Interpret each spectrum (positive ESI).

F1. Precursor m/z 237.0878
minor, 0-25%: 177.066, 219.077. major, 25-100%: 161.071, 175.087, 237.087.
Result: Ion C11H13N2O4+, likely [M+H]+ of C11H12N2O4; structure open. RT = 3.1 min.
Assigned peaks: 237.087: precursor; 219.077: C11H11N2O3+ (H2O lost); 177.066: C9H9N2O2+ (C2H4O2 lost); 175.087: C10H11N2O+ (CH2O3 lost); 161.071: C9H9N2O+ (C2H4O3 lost)

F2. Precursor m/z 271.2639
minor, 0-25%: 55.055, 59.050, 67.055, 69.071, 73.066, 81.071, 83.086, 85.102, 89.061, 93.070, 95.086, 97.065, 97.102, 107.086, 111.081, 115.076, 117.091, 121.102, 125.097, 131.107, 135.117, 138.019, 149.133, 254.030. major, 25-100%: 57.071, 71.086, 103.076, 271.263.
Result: Ion C17H35O2+, likely [M+H]+ of C17H34O2; structure open. Likely class: Fatty Acyls. RT = 2.9 min.
Assigned peaks: 271.263: precursor; 149.133: C11H17+; 135.117: C10H15+; 131.107: C7H15O2+; 125.097: C8H13O+; 121.102: C9H13+; 117.091: C6H13O2+; 115.076: C6H11O2+; 111.081: C7H11O+; 107.086: C8H11+; 103.076: C5H11O2+; 97.102: C7H13+; 97.065: C6H9O+; 95.086: C7H11+; 93.070: C7H9+; 85.102: C6H13+; 83.086: C6H11+; 81.071: C6H9+; 73.066: C4H9O+; 71.086: C5H11+; 69.071: C5H9+; 67.055: C5H7+; 59.050: C3H7O+; 57.071: C4H9+; 55.055: C4H7+
Chance of each structure for C17H34O2 [M+H]+: Methyl hexadecanoate, CCCCCCCCCCCCCCCC(=O)OC: 38%; not listed: 62%

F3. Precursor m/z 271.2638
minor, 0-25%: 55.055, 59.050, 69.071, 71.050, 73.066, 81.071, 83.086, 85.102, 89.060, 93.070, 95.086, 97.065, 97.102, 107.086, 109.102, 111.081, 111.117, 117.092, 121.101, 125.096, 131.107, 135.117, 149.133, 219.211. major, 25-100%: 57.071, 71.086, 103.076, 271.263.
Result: Ion C17H35O2+, likely [M+H]+ of C17H34O2; structure open. Likely class: Fatty Acyls. RT = 4.2 min.
Assigned peaks: 271.263: precursor; 219.211: C16H27+ (CH8O2 lost); 149.133: C11H17+; 135.117: C10H15+; 131.107: C7H15O2+; 125.096: C8H13O+; 121.101: C9H13+; 117.092: C6H13O2+; 111.117: C8H15+; 111.081: C7H11O+; 109.102: C8H13+; 107.086: C8H11+; 103.076: C5H11O2+; 97.102: C7H13+; 97.065: C6H9O+; 95.086: C7H11+; 93.070: C7H9+; 85.102: C6H13+; 83.086: C6H11+; 81.071: C6H9+; 73.066: C4H9O+; 71.086: C5H11+; 71.050: C4H7O+; 69.071: C5H9+; 59.050: C3H7O+; 57.071: C4H9+; 55.055: C4H7+
Chance of each structure for C17H34O2 [M+H]+: Methyl hexadecanoate, CCCCCCCCCCCCCCCC(=O)OC: 38%; not listed: 62%

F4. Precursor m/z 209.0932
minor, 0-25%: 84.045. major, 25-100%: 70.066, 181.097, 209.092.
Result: Ion formula C10H13N2O3+; adduct and structure open. Likely class: Carboxylic acids and derivatives. RT = 3.9 min.
Assigned peaks: 209.092: precursor; 181.097: C9H13N2O2+ (CO lost); 84.045: C4H6NO+; 70.066: C4H8N+

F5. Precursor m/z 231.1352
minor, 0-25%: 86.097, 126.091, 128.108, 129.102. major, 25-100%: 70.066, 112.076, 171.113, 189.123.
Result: Ion C10H19N2O4+, likely [M+H]+ of C10H18N2O4; structure open. Likely class: Carboxylic acids and derivatives. RT = 2.1 min.
Assigned peaks: 189.123: C8H17N2O3+ (C2H2O lost); 171.113: C8H15N2O2+ (C2H4O2 lost); 129.102: C6H13N2O+; 128.108: C7H14NO+; 126.091: C7H12NO+; 112.076: C6H10NO+; 86.097: C5H12N+; 70.066: C4H8N+
Chance of each structure for C10H18N2O4 [M+H]+: N,N'-Diacetyl-lysine, CC(=O)NCCCCC(NC(C)=O)C(=O)O: 16%; COC(=O)C(CCCNC(C)=O)NC(C)=O (in silico): 4%; CCC(=O)NC(CCCNC(C)=O)C(=O)O (in silico): 3%; CCC(=O)NCCCC(NC(C)=O)C(=O)O (in silico): 3%; not listed: 74%

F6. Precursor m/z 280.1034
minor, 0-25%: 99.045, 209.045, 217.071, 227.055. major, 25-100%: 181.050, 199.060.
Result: Ion C10H18NO8+, likely [M+NH4]+ of C10H14O8; structure open. RT = 2.7 min.
Assigned peaks: 227.055: C10H11O6+ (2 H2O + NH3 lost); 217.071: C9H13O6+ (CH5NO2 lost); 209.045: C10H9O5+ (H9NO3 lost); 199.060: C9H11O5+ (CH7NO3 lost); 181.050: C9H9O4+ (CH9NO4 lost); 99.045: C5H7O2+

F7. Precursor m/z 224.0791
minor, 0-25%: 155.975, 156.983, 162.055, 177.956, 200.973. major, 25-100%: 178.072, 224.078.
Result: Ion C8H10N5O3+, likely [M+H]+ of C8H9N5O3; structure open. RT = 2.1 min.
Assigned peaks: 224.078: precursor; 178.072: C7H8N5O+ (CH2O2 lost)
Chance of each structure for C8H9N5O3 [M+H]+: 2-[(6-oxo-1,7-dihydropurin-2-yl)amino]propanoic acid, CC(Nc1nc2nc[nH]c2c(=O)[nH]1)C(=O)O: 48%; 2-[(1-hydroxy-2-oxopropyl)amino]-1,7-dihydropurin-6-one, CC(=O)C(O)Nc1nc2nc[nH]c2c(=O)[nH]1: 5%; not listed: 47%

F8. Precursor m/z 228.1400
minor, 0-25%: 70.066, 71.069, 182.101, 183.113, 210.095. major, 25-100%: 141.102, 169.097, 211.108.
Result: No annotation. RT = 3.4 min

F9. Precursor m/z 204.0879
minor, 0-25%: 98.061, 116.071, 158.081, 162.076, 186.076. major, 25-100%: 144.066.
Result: Ion C8H14NO5+, likely [M+H]+ of C8H13NO5; structure open. Likely class: Carboxylic acids and derivatives. RT = 2.1 min.
Assigned peaks: 186.076: C8H12NO4+ (H2O lost); 162.076: C6H12NO4+ (C2H2O lost); 158.081: C7H12NO3+ (CH2O2 lost); 144.066: C6H10NO3+ (C2H4O2 lost); 116.071: C5H10NO2+ (C3H4O3 lost); 98.061: C5H8NO+
Chance of each structure for C8H13NO5 [M+H]+: N2-Acetyl-aminoadipate, CC(=O)NC(CCCC(=O)O)C(=O)O: 26%; not listed: 74%

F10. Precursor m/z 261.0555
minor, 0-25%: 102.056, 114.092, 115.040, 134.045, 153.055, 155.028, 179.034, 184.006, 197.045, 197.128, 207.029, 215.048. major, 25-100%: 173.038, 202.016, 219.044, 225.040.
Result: Ion C9H13N2O5S+, likely [M+H]+ of C9H12N2O5S; structure open. Likely class: Carboxylic acids and derivatives. RT = 2.3 min.
Assigned peaks: 219.044: C7H11N2O4S+ (C2H2O lost); 202.016: C7H8NO4S+ (C2H5NO lost); 197.045: C9H9O5+ (H4N2S lost); 184.006: C7H6NO3S+ (C2H7NO2 lost); 179.034: C9H7O4+ (H6N2OS lost); 173.038: C6H9N2O2S+ (C3H4O3 lost); 155.028: C6H7N2OS+; 153.055: C8H9O3+; 134.045: C4H8NO4+; 115.040: C5H7O3+; 114.092: C6H12NO+; 102.056: C4H8NO2+
Chance of each structure for C9H12N2O5S [M+H]+: CC(=O)NC(CSCC(C#N)C(=O)O)C(=O)O: 16%; CC(=O)NC(CSC1CC(=O)NC1=O)C(=O)O (in silico): 5%; not listed: 79%

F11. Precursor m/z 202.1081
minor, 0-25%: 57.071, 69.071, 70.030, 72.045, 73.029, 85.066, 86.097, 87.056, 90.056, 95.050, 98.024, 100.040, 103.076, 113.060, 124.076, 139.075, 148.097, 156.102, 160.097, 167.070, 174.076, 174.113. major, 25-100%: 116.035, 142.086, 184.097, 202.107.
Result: Ion formula C9H16NO4+; adduct and structure open. Likely class: Organooxygen compounds. RT = 4.3 min.
Assigned peaks: 202.107: precursor; 184.097: C9H14NO3+ (H2O lost); 174.113: C8H16NO3+ (CO lost); 174.076: C7H12NO4+ (C2H4 lost); 167.070: C9H11O3+ (H2O + NH3 lost); 160.097: C7H14NO3+ (C2H2O lost); 156.102: C8H14NO2+ (CH2O2 lost); 148.097: C6H14NO3+ (C3H2O lost); 142.086: C7H12NO2+ (C2H4O2 lost); 139.075: C8H11O2+ (CH5NO2 lost); 124.076: C7H10NO+ (C2H6O3 lost); 116.035: C4H6NO3+ (C5H10O lost); 113.060: C6H9O2+ (C3H7NO2 lost); 103.076: C5H11O2+ (C4H5NO2 lost); 100.040: C4H6NO2+; 98.024: C4H4NO2+; 95.050: C6H7O+; 90.056: C3H8NO2+; 86.097: C5H12N+; 85.066: C5H9O+; 73.029: C3H5O2+; 72.045: C3H6NO+; 70.030: C3H4NO+; 69.071: C5H9+; 57.071: C4H9+

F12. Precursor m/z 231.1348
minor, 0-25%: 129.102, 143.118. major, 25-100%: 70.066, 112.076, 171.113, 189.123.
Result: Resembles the [M+H]+ spectrum of 2,5-Bis(acetylamino)pentanoic acid (CC(=O)NCCCC(NC(C)=O)C(=O)O, m/z 217.1183); the precursor differs by +CH2. Formula C10H18N2O4, [M+H]+. Reads as one more CH2 (methylated form or homolog). The formula is firmer than the structure. RT = 3.9 min.
Assigned peaks: 189.123: C8H17N2O3+ (C2H2O lost); 171.113: C8H15N2O2+ (C2H4O2 lost); 143.118: C7H15N2O+ (C3H4O3 lost); 129.102: C6H13N2O+; 112.076: C6H10NO+; 70.066: C4H8N+

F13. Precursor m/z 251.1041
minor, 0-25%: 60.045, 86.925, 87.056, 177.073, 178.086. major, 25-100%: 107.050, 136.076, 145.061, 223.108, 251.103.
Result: Ion C12H15N2O4+, likely [M+H]+ of C12H14N2O4; structure open. Likely class: Carboxylic acids and derivatives. RT = 2.1 min.
Assigned peaks: 251.103: precursor; 223.108: C11H15N2O3+ (CO lost); 178.086: C10H12NO2+ (C2H3NO2 lost); 145.061: C5H9N2O3+; 136.076: C8H10NO+; 107.050: C7H7O+; 87.056: C3H7N2O+; 60.045: C2H6NO+
Chance of each structure: Cyclo-(D-seryl-tyrosyl), O=C1NC(Cc2ccc(O)cc2)C(=O)NC1CO as [M+H]+: 46%; Ser-Tyr, NC(CO)C(=O)NC(Cc1ccc(O)cc1)C(=O)O as [M+H-H2O]+: 5%; not listed: 49%

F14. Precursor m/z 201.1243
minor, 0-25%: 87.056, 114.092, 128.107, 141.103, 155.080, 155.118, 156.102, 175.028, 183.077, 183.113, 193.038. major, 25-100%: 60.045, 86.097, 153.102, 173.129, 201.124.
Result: Ion formula C9H17N2O3+; adduct and structure open. Likely class: Carboxylic acids and derivatives. RT = 3.4 min.
Assigned peaks: 201.124: precursor; 183.113: C9H15N2O2+ (H2O lost); 173.129: C8H17N2O2+ (CO lost); 156.102: C8H14NO2+ (CH3NO lost); 155.118: C8H15N2O+ (CH2O2 lost); 153.102: C8H13N2O+ (CH4O2 lost); 141.103: C7H13N2O+ (C2H4O2 lost); 128.107: C7H14NO+ (C2H3NO2 lost); 114.092: C6H12NO+ (C3H5NO2 lost); 87.056: C3H7N2O+; 86.097: C5H12N+; 60.045: C2H6NO+

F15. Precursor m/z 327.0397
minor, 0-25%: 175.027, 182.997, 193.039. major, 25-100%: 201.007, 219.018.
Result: Unassigned. RT = 2.8 min

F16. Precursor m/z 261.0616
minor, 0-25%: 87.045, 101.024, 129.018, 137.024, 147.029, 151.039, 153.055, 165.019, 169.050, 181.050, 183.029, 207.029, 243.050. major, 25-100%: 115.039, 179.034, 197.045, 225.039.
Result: Ion formula C10H13O8+; adduct and structure open. RT = 3.9 min.
Assigned peaks: 243.050: C10H11O7+ (H2O lost); 225.039: C10H9O6+ (2 H2O lost); 207.029: C10H7O5+ (3 H2O lost); 197.045: C9H9O5+ (CH2O2 + H2O lost); 183.029: C8H7O5+ (C2H6O3 lost); 181.050: C9H9O4+ (CH4O4 lost); 179.034: C9H7O4+ (CH6O4 lost); 169.050: C8H9O4+ (C2H4O4 lost); 165.019: C8H5O4+ (C2H8O4 lost); 153.055: C8H9O3+; 151.039: C8H7O3+; 147.029: C5H7O5+; 137.024: C7H5O3+; 129.018: C5H5O4+; 115.039: C5H7O3+; 101.024: C4H5O3+; 87.045: C4H7O2+

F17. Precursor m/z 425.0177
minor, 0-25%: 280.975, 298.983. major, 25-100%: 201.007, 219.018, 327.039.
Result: Not annotated. RT = 3.3 min

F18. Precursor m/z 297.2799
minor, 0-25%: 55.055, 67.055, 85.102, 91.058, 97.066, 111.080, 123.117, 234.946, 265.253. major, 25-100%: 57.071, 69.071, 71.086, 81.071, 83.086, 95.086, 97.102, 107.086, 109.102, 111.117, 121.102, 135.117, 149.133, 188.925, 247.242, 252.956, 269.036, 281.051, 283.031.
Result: Ion formula C19H37O2+; adduct and structure open. Likely class: Fatty Acyls. RT = 3.3 min.
Assigned peaks: 265.253: C18H33O+ (CH4O lost); 247.242: C18H31+ (CH6O2 lost); 149.133: C11H17+; 135.117: C10H15+; 123.117: C9H15+; 121.102: C9H13+; 111.117: C8H15+; 111.080: C7H11O+; 109.102: C8H13+; 107.086: C8H11+; 97.102: C7H13+; 97.066: C6H9O+; 95.086: C7H11+; 85.102: C6H13+; 83.086: C6H11+; 81.071: C6H9+; 71.086: C5H11+; 69.071: C5H9+; 67.055: C5H7+; 57.071: C4H9+; 55.055: C4H7+

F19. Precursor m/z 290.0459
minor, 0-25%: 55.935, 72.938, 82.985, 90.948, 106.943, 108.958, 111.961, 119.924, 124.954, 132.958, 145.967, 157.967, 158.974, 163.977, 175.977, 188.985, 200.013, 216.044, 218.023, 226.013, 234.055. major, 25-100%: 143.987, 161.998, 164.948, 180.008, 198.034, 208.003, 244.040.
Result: Level 4: C9H11N3O6S | [M+H]+. RT = 3.7 min.
Assigned peaks: 244.040: C8H10N3O4S+ (CH2O2 lost); 234.055: C7H12N3O4S+ (C2O2 lost); 226.013: C4H8N3O6S+ (C5H4 lost); 218.023: C6H8N3O4S+ (C3H4O2 lost); 216.044: C7H10N3O3S+ (C2H2O3 lost); 208.003: C4H6N3O5S+ (C5H6O lost); 200.013: C6H6N3O3S+ (C3H6O3 lost); 198.034: C7H8N3O2S+ (C2H4O4 lost); 180.008: C3H6N3O4S+; 175.977: C3H2N3O4S+; 161.998: C3H4N3O3S+; 157.967: C3N3O3S+; 143.987: C3H2N3O2S+; 132.958: C3HO4S+; 124.954: CHO5S+; 108.958: CHO4S+

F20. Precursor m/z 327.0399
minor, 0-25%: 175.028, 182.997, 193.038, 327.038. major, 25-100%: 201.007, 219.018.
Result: No confident match or formula. RT = 3.0 min

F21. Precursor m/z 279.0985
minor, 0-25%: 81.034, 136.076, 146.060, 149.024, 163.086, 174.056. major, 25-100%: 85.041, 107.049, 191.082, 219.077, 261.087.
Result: Ion C13H15N2O5+, likely [M+H]+ of C13H14N2O5; structure open. RT = 2.9 min.
Assigned peaks: 261.087: C13H13N2O4+ (H2O lost); 219.077: C11H11N2O3+ (C2H4O2 lost); 191.082: C10H11N2O2+ (C3H4O3 lost); 174.056: C10H8NO2+; 163.086: C9H11N2O+; 149.024: C8H5O3+; 146.060: C9H8NO+; 136.076: C8H10NO+; 107.049: C7H7O+; 85.041: C3H5N2O+; 81.034: C5H5O+
Chance of each structure for C13H14N2O5 [M+H]+: O=C(O)CC1NC(=O)C(Cc2ccc(O)cc2)NC1=O (in silico): 19%; not listed: 81%

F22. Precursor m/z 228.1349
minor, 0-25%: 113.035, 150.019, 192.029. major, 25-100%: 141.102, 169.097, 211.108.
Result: Ion C10H18N3O3+, likely [M+H]+ of C10H17N3O3; structure open. Likely class: Carboxylic acids and derivatives. RT = 4.1 min.
Assigned peaks: 211.108: C10H15N2O3+ (NH3 lost); 169.097: C8H13N2O2+ (C2H5NO lost); 141.102: C7H13N2O+ (C3H5NO2 lost); 113.035: C4H5N2O2+
Chance of each structure for C10H17N3O3 [M+H]+: Cordycedipeptide A, CCC(C)C1NC(=O)C(CC(N)=O)NC1=O: 39%; CC(C)CC1NC(=O)C(CC(N)=O)NC1=O: 20%; not listed: 41%

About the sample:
Species: Streptomyces coelicolor
Mass spectrometer: Diones UltiMate 3000
Study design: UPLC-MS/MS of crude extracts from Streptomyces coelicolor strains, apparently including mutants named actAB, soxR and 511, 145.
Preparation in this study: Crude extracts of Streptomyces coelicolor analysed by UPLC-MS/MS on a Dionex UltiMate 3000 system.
Project: Streptomyces data August 2019
Tags: Streptomyces
Repository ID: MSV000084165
